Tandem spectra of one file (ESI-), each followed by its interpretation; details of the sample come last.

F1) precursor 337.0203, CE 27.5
59.0139 [10%](C2H3O2-) 99.0087 [7%](C4H3O3-) 107.0502 [7%]
121.0298 [8%](C7H5O2-) 121.0659 [12%] 125.0244 [7%](C6H5O3-)
133.0662 [28%] 135.0453 [22%] 137.0244 [8%](C7H5O3-)
145.0299 [14%](C9H5O2-) 149.0245 [15%](C8H5O3-) 149.0607 [12%]
151.0403 [24%] 159.0454 [21%](C10H7O2-) 161.0609 [41%]
162.0326 [12%](C9H6O3-•) 163.0402 [61%] 165.0194 [8%](C8H5O4-)
177.0559 [20%] 187.0403 [33%](C11H7O3-) 190.0273 [16%](C10H6O4-•)
193.0143 [75%](C9H5O5-) 203.0348 [10%](C11H7O4-) 205.0507 [100%](C11H9O4-)
249.0407 [69%] 277.0062 [13%] 293.0302 [11%]
337.0202 [57%](C14H9O10- (precursor))
Call: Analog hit: Chebulic acid | O=C(O)CC(C(=O)O)C1c2c(cc(O)c(O)c2O)C(=O)OC1C(=O)O | [M-H]- | delta -18.0106 | -H2O. Ion formula C14H9O10-. Probably water lost: an anhydro form, or an in-source dehydration ion of the same compound; the site is not known. The formula is firmer than the structure.

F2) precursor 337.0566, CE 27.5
117.0346 [7%](C8H5O-) 145.0297 [22%](C9H5O2-) 161.0244 [8%](C9H5O3-)
163.0404 [6%](C9H7O3-) 173.0246 [18%] 174.0323 [11%](C10H6O3-•)
177.0196 [6%](C9H5O4-) 189.0193 [15%] 190.0273 [20%](C10H6O4-•)
193.0140 [5%](C9H5O5-) 201.0196 [27%] 203.0354 [5%](C11H7O4-)
217.0142 [16%] 218.0222 [19%](C11H6O5-•) 229.0143 [33%]
230.0210 [6%] 231.0298 [9%](C12H7O5-) 232.0013 [10%]
233.0460 [8%](C12H9O5-) 245.0095 [14%] 246.0171 [9%]
249.0403 [11%](C12H9O6- loss of C3H4O3) 261.0406 [19%](C13H9O6- loss of C2H4O3) 273.0044 [15%]
277.0356 [39%](C13H9O7- loss of C2H4O2) 305.0306 [100%](C14H9O8- loss of CH4O) 306.0338 [8%]
337.0569 [78%](C15H13O9- (precursor))
Call: Ion formula C15H13O9-; adduct and structure open. Confidence 1.00.

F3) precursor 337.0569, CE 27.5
57.0345 [11%](C3H5O-) 71.0137 [5%](C3H3O2-) 83.0139 [4%](C4H3O2-)
85.0296 [100%](C4H5O2-) 93.0347 [11%](C6H5O-) 111.0089 [5%](C5H3O3-)
117.0346 [9%](C8H5O-) 119.0504 [78%](C8H7O-) 129.0195 [37%](C5H5O4-)
145.0296 [70%](C9H5O2-) 147.0308 [7%](C5H7O5-) 163.0402 [57%](C9H7O3-)
191.0199 [43%](C6H7O7-) 191.0562 [79%] 203.0717 [6%](C12H11O3-)
231.0663 [27%](C13H11O4-) 337.0553 [5%](C15H13O9- (precursor))
Call: C15H13O9-; most likely C15H14O9 as [M-H]-. No structure assigned. Confidence 0.97.
Chance of each structure for C15H14O9 [M-H]-: O=C(C=Cc1ccc(O)cc1)OC(C(=O)O)C1OC(=O)C(O)C1O (in silico) (0.07); O=C(O)CC(C(=O)O)C(OC(=O)C=Cc1ccc(O)cc1)C(=O)O (0.04); O=C(O)CC(CC(=O)O)(OC(=O)C=Cc1ccc(O)cc1)C(=O)O (in silico) (0.04); something else (0.85)

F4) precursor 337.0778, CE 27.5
55.0188 [1%](C3H3O-) 57.0345 [1%](C3H5O-) 59.0137 [2%](C2H3O2-)
68.9980 [3%](C3HO2-) 71.0137 [3%](C3H3O2-) 73.0295 [1%](C3H5O2-)
75.0086 [1%](C2H3O3-) 78.9589 [1%] 83.0139 [2%](C4H3O2-)
85.0295 [8%](C4H5O2-) 87.0087 [2%](C3H3O3-) 89.0244 [1%](C3H5O3-)
95.0140 [1%](C5H3O2-) 99.0088 [6%](C4H3O3-) 101.0245 [2%](C4H5O3-)
111.0091 [3%](C5H3O3-) 113.0246 [7%](C5H5O3-) 113.9960 [19%](C4H2O4-•)
115.0040 [8%](C4H3O4-) 127.0041 [3%](C5H3O4-) 129.0196 [4%](C5H5O4-)
157.0145 [4%](C6H5O5-) 169.0139 [1%](C7H5O5-) 174.0170 [19%](C6H6O6-•)
175.0246 [2%] 277.0568 [22%](C10H13O9- loss of C2H4O2) 278.0593 [1%]
337.0777 [100%](C12H17O11- (precursor))
Call: C12H18O11, seen as [M-H]-. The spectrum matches ascorbyl glucoside, O=C1OC(C(O)CO)C(O)=C1OC1OC(CO)C(O)C(O)C1O (MSI level 2). A positional isomer or stereoisomer could give the same spectrum.

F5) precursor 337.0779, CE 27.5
59.0138 [2%](C2H3O2-) 68.9983 [3%](C3HO2-) 71.0138 [3%](C3H3O2-)
85.0296 [5%](C4H5O2-) 87.0089 [2%](C3H3O3-) 99.0089 [5%](C4H3O3-)
101.0246 [2%](C4H5O3-) 111.0087 [2%](C5H3O3-) 113.0245 [5%](C5H5O3-)
113.9960 [16%](C4H2O4-•) 115.0041 [7%](C4H3O4-) 127.0037 [2%](C5H3O4-)
129.0195 [2%](C5H5O4-) 133.0663 [2%] 135.0452 [2%]
151.0402 [3%] 157.0144 [5%](C6H5O5-) 159.0454 [2%]
161.0610 [4%] 163.0403 [6%] 174.0171 [15%](C6H6O6-•)
175.0242 [2%] 187.0398 [2%] 193.0144 [7%]
205.0508 [11%] 249.0406 [8%] 277.0565 [19%](C10H13O9- loss of C2H4O2)
337.0778 [100%](C12H17O11- (precursor))
Call: Tentative: ascorbyl glucoside (C12H18O11, [M-H]-), O=C1OC(C(O)CO)C(O)=C1OC1OC(CO)C(O)C(O)C1O, or a close isomer.

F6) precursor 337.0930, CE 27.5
85.0295 [13%] 87.0089 [7%] 93.0347 [23%](C6H5O-)
119.0503 [17%] 163.0403 [20%](C9H7O3-) 173.0461 [7%](C7H9O5-)
191.0562 [100%](C7H11O6-) 192.0598 [5%]
Call: C16H18O8, [M-H]-: 1,3,4-trihydroxy-5-[(E)-3-(4-hydroxyphenyl)prop-2-enoyl]oxycyclohexane-1-carboxylic acid or an isomer (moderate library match). O=C(C=Cc1ccc(O)cc1)OC1CC(O)(C(=O)O)CC(O)C1O.

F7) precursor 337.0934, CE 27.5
85.0295 [15%] 93.0346 [7%](C6H5O-) 119.0504 [7%]
145.0295 [5%] 163.0403 [6%](C9H7O3-) 191.0562 [100%](C7H11O6-)
Call: Level 3: C16H18O8 | [M-H]- | 1,3,4-trihydroxy-5-[(E)-3-(4-hydroxyphenyl)prop-2-enoyl]oxycyclohexane-1-carboxylic acid or isomer | c1(C=CC(=O)OC2CC(O)(C(=O)O)CC(O)C2O)ccc(O)cc1.

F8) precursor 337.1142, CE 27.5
59.0138 [12%](C2H3O2-) 71.0139 [14%](C3H3O2-) 72.9931 [5%](C2HO3-)
75.0088 [13%](C2H3O3-) 85.0296 [23%](C4H5O2-) 87.0088 [5%](C3H3O3-)
87.0452 [100%](C4H7O2-) 99.0089 [8%](C4H3O3-) 113.0246 [17%](C5H5O3-)
163.0404 [4%](C9H7O3-) 205.0141 [4%] 233.0091 [7%]
249.0620 [12%](C9H13O8- loss of C4H8O2) 337.1141 [42%](C13H21O10- (precursor))
Call: C13H21O10-; most likely C13H22O10 as [M-H]-. No structure assigned. Confidence 0.97.

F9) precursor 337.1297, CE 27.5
70.9093 [1%] 83.0501 [1%](C5H7O-) 107.0867 [2%](C8H11-)
149.0245 [2%](C8H5O3-) 150.0326 [2%] 151.0399 [4%](C8H7O3-)
159.0814 [2%](C11H11O-) 166.0272 [8%](C8H6O4-•) 172.0531 [2%]
175.0397 [4%](C10H7O3-) 177.0924 [3%](C11H13O2-) 187.0765 [6%](C12H11O2-)
189.0561 [3%](C11H9O3-) 190.0637 [10%](C11H10O3-•) 193.0144 [4%](C9H5O5-)
194.0220 [3%] 205.0514 [1%](C11H9O4-) 205.0871 [35%](C12H13O3-)
206.0910 [2%] 209.0094 [10%](C9H5O6-) 249.0762 [5%]
293.1400 [5%](C16H21O5- loss of CO2) 337.1297 [100%](C17H21O7- (precursor))
Call: C17H21O7-; most likely C17H22O7 as [M-H]-. No structure assigned. Confidence 0.99.

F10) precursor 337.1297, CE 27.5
61.9882 [5%] 83.0140 [3%](C4H3O2-) 95.0140 [3%](C5H3O2-)
96.9604 [2%] 107.0141 [3%] 111.0090 [9%](C5H3O3-)
123.0092 [14%] 124.0171 [4%] 125.0246 [36%](C6H5O3-)
127.0037 [2%](C5H3O4-) 130.0880 [3%] 136.9886 [5%]
139.0036 [10%] 140.0121 [11%](C6H4O4-•) 151.0039 [16%]
168.0070 [10%](C7H4O5-•) 169.0144 [30%](C7H5O5-) 185.1185 [9%](C10H17O3-)
293.1400 [46%](C16H21O5- loss of CO2) 294.1438 [3%] 319.1192 [29%](C17H19O6- loss of H2O)
337.1298 [100%](C17H21O7- (precursor))
Call: C17H21O7-; most likely C17H22O7 as [M-H]-. No structure assigned. Confidence 0.98.
Chance of each structure for C17H22O7 [M-H]-: O=C(O)C=CCCCCCCCOC(=O)c1cc(O)c(O)c(O)c1 (in silico) (0.13); O=C1CCC(CCCCCCOC(=O)c2cc(O)c(O)c(O)c2)O1 (in silico) (0.04); something else (0.83)

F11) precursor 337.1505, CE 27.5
58.0058 [4%] 59.0138 [100%](C2H3O2-) 71.0139 [48%](C3H3O2-)
85.0296 [14%](C4H5O2-) 89.0245 [53%](C3H5O3-) 101.0245 [30%](C4H5O3-)
113.0246 [18%](C5H5O3-) 119.0352 [30%](C4H7O4-) 119.0500 [5%](C8H7O-)
145.0297 [4%](C9H5O2-) 163.0403 [4%](C9H7O3-) 179.0565 [4%](C6H11O6-)
337.1508 [99%](C14H25O9- (precursor))
Call: C14H25O9-; most likely C14H26O9 as [M-H]-. No structure assigned. Confidence 0.97.

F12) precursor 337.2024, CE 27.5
57.0345 [9%](C3H5O-) 237.2225 [100%](C16H29O- loss of C3O4) 238.2257 [10%]
265.2174 [22%](C17H29O2- loss of C2O3) 293.2125 [53%](C18H29O3- loss of CO2) 294.2154 [6%]
337.2021 [37%](C19H29O5- (precursor))
Call: C19H29O5-; most likely C19H30O5 as [M-H]-. No structure assigned. Confidence 0.97.

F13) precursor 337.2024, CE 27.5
61.9883 [5%] 71.0502 [20%](C4H7O-) 237.2226 [100%](C16H29O- loss of C3O4)
238.2268 [10%] 265.2169 [8%](C17H29O2- loss of C2O3) 293.2128 [51%](C18H29O3- loss of CO2)
337.2034 [6%](C19H29O5- (precursor))
Call: C19H29O5-; most likely C19H30O5 as [M-H]-. No structure assigned. Confidence 0.96.

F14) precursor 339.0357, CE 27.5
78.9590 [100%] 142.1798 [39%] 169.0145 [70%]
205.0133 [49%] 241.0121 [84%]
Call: No annotation.

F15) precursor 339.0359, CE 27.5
177.0193 [4%](C9H5O4-) 191.0351 [100%](C10H7O4-) 192.0387 [5%]
219.0300 [76%](C11H7O5-) 220.0331 [5%] 235.0245 [4%](C11H7O6-)
263.0201 [5%](C12H7O7- loss of C2H4O3) 295.0470 [5%](C13H11O8- loss of CO2)
Call: C14H11O10-; most likely C14H12O10 as [M-H]-. No structure assigned. Confidence 0.97.

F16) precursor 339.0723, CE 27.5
133.0297 [10%](C8H5O2-) 177.0195 [100%](C9H5O4-) 178.0229 [5%]
339.0720 [9%](C15H15O9- (precursor))
Call: Esculin, C15H16O9, [M-H]-, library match (level 2). SMILES O=c1ccc2cc(OC3OC(CO)C(O)C(O)C3O)c(O)cc2o1 The spectrum does not separate it from Cichoriin (O=c1ccc2cc(O)c(OC3OC(CO)C(O)C(O)C3O)cc2o1).

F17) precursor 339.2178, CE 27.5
125.0610 [42%](C7H9O2-) 143.0715 [59%](C7H11O3-) 183.1392 [17%](C11H19O2-)
195.1392 [11%](C12H19O2-) 213.1498 [100%](C12H21O3-) 214.1530 [6%]
339.2186 [5%](C19H31O5- (precursor))
Call: Ion formula C19H31O5-; adduct and structure open. Confidence 0.99.

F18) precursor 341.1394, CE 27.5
224.0478 [6%] 238.0636 [8%] 255.1031 [9%](C16H15O3- loss of C4H6O2)
266.0589 [5%] 283.0979 [50%](C17H15O4- loss of C3H6O) 295.0972 [6%](C18H15O4- loss of C2H6O)
298.1207 [4%] 311.0929 [100%](C18H15O5- loss of C2H6) 312.0962 [10%]
325.1084 [16%](C19H17O5- loss of CH4) 326.1161 [68%](C19H18O5-•) 327.1198 [7%]
341.1396 [73%](C20H21O5- (precursor))
Call: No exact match. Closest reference: 3-(3,4-dimethoxyphenyl)-6-hydroxy-4-methyl-2H-chromen-2-one, COc1ccc(-c2c(C)c3cc(O)ccc3oc2=O)cc1OC ([M-H]- 311.0925), shifted by +30.0470 (+C2H6). Ion C20H21O5-, neutral C20H22O5. Treat the relationship as a lead only.

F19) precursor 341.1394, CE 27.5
145.0293 [4%] 224.0480 [6%] 238.0636 [9%]
255.1032 [11%](C16H15O3- loss of C4H6O2) 266.0585 [6%] 269.1190 [4%](C17H17O3- loss of C3H4O2)
283.0978 [53%](C17H15O4- loss of C3H6O) 284.1017 [4%] 295.0971 [6%](C18H15O4- loss of C2H6O)
296.1049 [4%] 298.1206 [5%] 311.0929 [100%](C18H15O5- loss of C2H6)
312.0959 [9%] 325.1083 [19%](C19H17O5- loss of CH4) 326.1160 [75%](C19H18O5-•)
327.1190 [8%] 341.1396 [73%](C20H21O5- (precursor))
Call: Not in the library, but it fragments like 3-(3,4-dimethoxyphenyl)-6-hydroxy-4-methyl-2H-chromen-2-one (COc1ccc(-c2c(C)c3cc(O)ccc3oc2=O)cc1OC) offset by +30.0470 = +C2H6. Likely C20H22O5, observed as [M-H]-. Treat the relationship as a lead only.

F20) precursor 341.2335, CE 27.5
111.0820 [4%](C7H11O-) 121.1026 [4%](C9H13-) 125.0971 [7%](C8H13O-)
185.1185 [10%](C10H17O3-) 197.1184 [10%](C11H17O3-) 209.1183 [39%](C12H17O3-)
210.1232 [4%] 227.1297 [6%](C12H19O4-) 228.8348 [3%]
247.2062 [3%](C17H27O- loss of C2H6O4) 291.1971 [34%](C18H27O3- loss of CH6O2) 292.2004 [5%]
309.2078 [70%](C18H29O4- loss of CH4O) 310.2100 [7%] 341.2336 [100%](C19H33O5- (precursor))
Call: C19H33O5-; most likely C19H34O5 as [M-H]-. No structure assigned. Confidence 0.82.

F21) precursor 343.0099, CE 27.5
199.0403 [5%] 227.0353 [6%](C13H7O4-) 283.9964 [5%]
299.0198 [100%] 300.0232 [9%] 343.0097 [10%](C16H7O9- (precursor))
Call: C16H7O9-; most likely C16H8O9 as [M-H]-. No structure assigned. Confidence 0.99.

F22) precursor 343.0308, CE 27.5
57.0345 [9%](C3H5O-) 59.0138 [9%](C2H3O2-) 71.0138 [5%](C3H3O2-)
85.0296 [73%](C4H5O2-) 93.0345 [10%](C6H5O-) 107.0140 [8%]
125.0245 [47%](C6H5O3-) 147.0298 [5%](C5H7O5-) 169.0144 [100%](C7H5O5-)
173.0457 [21%] 191.0199 [63%](C6H7O7-) 191.0562 [50%]
Call: C13H11O11-; most likely C13H12O11 as [M-H]-. No structure assigned. Confidence 0.99.
Chance of each structure for C13H12O11 [M-H]-: 5-O-Galloyl-1,4-galactarolactone, O=C(OC(C(=O)O)C1OC(=O)C(O)C1O)c1cc(O)c(O)c(O)c1 (0.15); O=C(O)CC(CC(=O)O)(OC(=O)c1cc(O)c(O)c(O)c1)C(=O)O (0.10); 3-O-Galloyl-1,4-galactarolactone, O=C(OC1C(O)C(=O)OC1C(O)C(=O)O)c1cc(O)c(O)c(O)c1 (0.09); 2-O-Galloyl-1,4-galactarolactone, O=C(OC1C(=O)OC(C(O)C(=O)O)C1O)c1cc(O)c(O)c(O)c1 (0.05); O=C(O)CC(C(=O)O)C(OC(=O)c1cc(O)c(O)c(O)c1)C(=O)O (in silico) (0.04); something else (0.57)

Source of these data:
Species named by the depositors: Persicaria chinensis
MS platform: Q Exactive
Project: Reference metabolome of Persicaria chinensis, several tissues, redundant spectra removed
